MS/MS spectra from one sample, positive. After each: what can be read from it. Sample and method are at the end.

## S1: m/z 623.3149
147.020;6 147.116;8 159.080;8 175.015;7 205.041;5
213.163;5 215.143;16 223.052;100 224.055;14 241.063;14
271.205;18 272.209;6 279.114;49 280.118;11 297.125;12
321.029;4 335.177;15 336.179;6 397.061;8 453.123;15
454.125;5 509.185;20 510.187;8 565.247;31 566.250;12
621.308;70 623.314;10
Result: No annotation. Retention 18.0 min.

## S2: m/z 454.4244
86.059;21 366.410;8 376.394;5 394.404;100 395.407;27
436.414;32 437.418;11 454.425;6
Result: C28H56NO3+; most likely C28H55NO3 as [M+H]+. No structure assigned. Retention 19.6 min.
Chance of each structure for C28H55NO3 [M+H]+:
- CCCCCCCCCCCCCCCCCCCCCCCC(=O)C(CO)NC(C)=O (in silico) (12%)
- something else (88%)
Annotated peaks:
- 454.425 C28H56NO3+ (precursor)
- 436.414 C28H54NO2+ (H2O lost)
- 394.404 C26H52NO+ (C2H4O2 lost)
- 376.394 C26H50N+ (C2H6O3 lost)
- 366.410 C25H52N+ (C3H4O3 lost)
- 86.059 C4H8NO+

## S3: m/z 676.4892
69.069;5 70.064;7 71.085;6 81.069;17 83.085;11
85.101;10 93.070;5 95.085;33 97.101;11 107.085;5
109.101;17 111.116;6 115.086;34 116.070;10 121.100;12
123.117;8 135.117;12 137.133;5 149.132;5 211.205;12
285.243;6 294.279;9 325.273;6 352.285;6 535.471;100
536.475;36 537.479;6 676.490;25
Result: phosphatidylethanolamine; PE 31:1; C36H70NO8P; [M+H]+. Retention 21.1 min.
Annotated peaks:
- 676.490 C36H71NO8P+ (precursor)
- 535.471 C34H63O4+ (C2H8NO4P lost)
- 352.285 C21H38NO3+
- 325.273 C20H37O3+
- 294.279 C19H36NO+
- 285.243 C17H33O3+
- 211.205 C14H27O+
- 149.132 C11H17+
- 137.133 C10H17+
- 135.117 C10H15+
- 123.117 C9H15+
- 121.100 C9H13+
- 116.070 C5H10NO2+
- 111.116 C8H15+
- 109.101 C8H13+
- 107.085 C8H11+
- 97.101 C7H13+
- 95.085 C7H11+
- 93.070 C7H9+
- 85.101 C6H13+
- 83.085 C6H11+
- 81.069 C6H9+
- 71.085 C5H11+
- 70.064 C4H8N+
- 69.069 C5H9+

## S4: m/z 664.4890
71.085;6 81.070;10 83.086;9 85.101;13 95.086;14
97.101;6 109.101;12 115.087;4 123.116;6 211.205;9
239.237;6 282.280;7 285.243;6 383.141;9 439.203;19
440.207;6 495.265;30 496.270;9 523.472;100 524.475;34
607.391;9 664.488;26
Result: Level 3: PE 30:0 | C35H70NO8P | [M+H]+. Retention 22.6 min.
Annotated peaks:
- 664.488 C35H71NO8P+ (precursor)
- 523.472 C33H63O4+ (C2H8NO4P lost)
- 285.243 C17H33O3+
- 282.280 C18H36NO+
- 239.237 C16H31O+
- 211.205 C14H27O+
- 123.116 C9H15+
- 109.101 C8H13+
- 97.101 C7H13+
- 95.086 C7H11+
- 85.101 C6H13+
- 83.086 C6H11+
- 81.070 C6H9+
- 71.085 C5H11+

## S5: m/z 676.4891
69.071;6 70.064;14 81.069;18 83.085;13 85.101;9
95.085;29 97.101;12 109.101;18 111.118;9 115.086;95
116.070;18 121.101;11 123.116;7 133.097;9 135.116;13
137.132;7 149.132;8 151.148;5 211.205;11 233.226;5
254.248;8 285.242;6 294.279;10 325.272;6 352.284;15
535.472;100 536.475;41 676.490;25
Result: phosphatidylethanolamine; PE 31:1; C36H70NO8P; [M+H]+. Sum composition; the individual chains are not resolved. Retention 22.6 min.
Annotated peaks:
- 676.490 C36H71NO8P+ (precursor)
- 535.472 C34H63O4+ (C2H8NO4P lost)
- 352.284 C21H38NO3+
- 325.272 C20H37O3+
- 294.279 C19H36NO+
- 285.242 C17H33O3+
- 254.248 C16H32NO+
- 233.226 C17H29+
- 211.205 C14H27O+
- 151.148 C11H19+
- 149.132 C11H17+
- 137.132 C10H17+
- 135.116 C10H15+
- 123.116 C9H15+
- 121.101 C9H13+
- 116.070 C5H10NO2+
- 109.101 C8H13+
- 97.101 C7H13+
- 95.085 C7H11+
- 85.101 C6H13+
- 83.085 C6H11+
- 81.069 C6H9+
- 70.064 C4H8N+
- 69.071 C5H9+

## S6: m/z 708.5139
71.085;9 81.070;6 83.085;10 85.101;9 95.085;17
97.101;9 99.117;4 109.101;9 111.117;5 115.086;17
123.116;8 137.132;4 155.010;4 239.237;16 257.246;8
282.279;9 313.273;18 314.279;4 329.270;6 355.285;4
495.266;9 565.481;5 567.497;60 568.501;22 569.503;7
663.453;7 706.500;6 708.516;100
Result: Lipid PE 32:0;O (C37H74NO9P, [M+H]+); chains and positions are not fixed. Retention 22.8 min.
Annotated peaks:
- 708.516 C37H75NO9P+ (precursor)
- 663.453 C35H68O9P+ (C2H7N lost)
- 567.497 C35H67O5+ (C2H8NO4P lost)
- 565.481 C35H65O5+ (C2H10NO4P lost)
- 355.285 C21H39O4+
- 313.273 C19H37O3+
- 282.279 C18H36NO+
- 257.246 C16H33O2+
- 239.237 C16H31O+
- 155.010 C3H8O5P+
- 137.132 C10H17+
- 123.116 C9H15+
- 111.117 C8H15+
- 109.101 C8H13+
- 99.117 C7H15+
- 97.101 C7H13+
- 95.085 C7H11+
- 85.101 C6H13+
- 83.085 C6H11+
- 81.070 C6H9+
- 71.085 C5H11+

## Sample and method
Organism: Burkholderia
Instrument: impact
Time: 48 h
Strain: Burkholderia cenocepacia J2315
Treatment: untreated control
Extract: ethyl acetate
Medium: LB
Study: Burkholderia trimethoprim LB
